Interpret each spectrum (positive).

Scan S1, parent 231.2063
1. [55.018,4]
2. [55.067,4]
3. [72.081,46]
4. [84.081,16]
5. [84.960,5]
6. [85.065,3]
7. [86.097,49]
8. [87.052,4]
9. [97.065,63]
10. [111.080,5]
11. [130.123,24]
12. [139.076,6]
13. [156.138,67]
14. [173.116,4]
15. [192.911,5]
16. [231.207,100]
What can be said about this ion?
Ion formula C12H27N2O2+; adduct and structure open. Eluted at 0.8 min.
Peak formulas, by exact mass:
55.018: C3H3O+
72.081: C4H10N+
84.081: C5H10N+
85.065: C5H9O+
86.097: C5H12N+
97.065: C6H9O+
111.080: C7H11O+
130.123: C7H16NO+
156.138: C9H18NO+ loss of C3H9NO
231.207: precursor

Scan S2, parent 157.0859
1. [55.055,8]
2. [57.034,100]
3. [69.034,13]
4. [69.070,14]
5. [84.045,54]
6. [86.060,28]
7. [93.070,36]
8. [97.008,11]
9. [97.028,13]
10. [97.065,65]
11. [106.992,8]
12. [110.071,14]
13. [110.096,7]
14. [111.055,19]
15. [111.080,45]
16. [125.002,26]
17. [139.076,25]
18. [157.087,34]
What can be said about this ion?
Ion formula C8H13O3+; adduct and structure open. Eluted at 1.1 min.
Peak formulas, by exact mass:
55.055: C4H7+
57.034: C3H5O+
69.034: C4H5O+ loss of C4H8O2
69.070: C5H9+ loss of C3H4O3
93.070: C7H9+ loss of CH2O2 + H2O
97.028: C5H5O2+ loss of C3H8O
97.065: C6H9O+ loss of C2H4O2
111.080: C7H11O+ loss of CH2O2
139.076: C8H11O2+ loss of H2O
157.087: precursor

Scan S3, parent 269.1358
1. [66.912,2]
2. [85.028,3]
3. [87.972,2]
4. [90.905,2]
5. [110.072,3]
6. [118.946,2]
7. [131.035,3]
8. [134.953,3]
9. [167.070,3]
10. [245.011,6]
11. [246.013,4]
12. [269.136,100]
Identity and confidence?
Unassigned. Eluted at 1.2 min.

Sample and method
Species: Homo sapiens
MS platform: Q Exactive
Time: visit 2
Extract: ethanol-water (9:1)
Method: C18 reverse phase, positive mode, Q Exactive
Material: stool
Treatment: sleep restriction/sleep loss
Data set: ONR Primary - Stool
Keywords: metabolomics, GNPS, Humans, Sleep
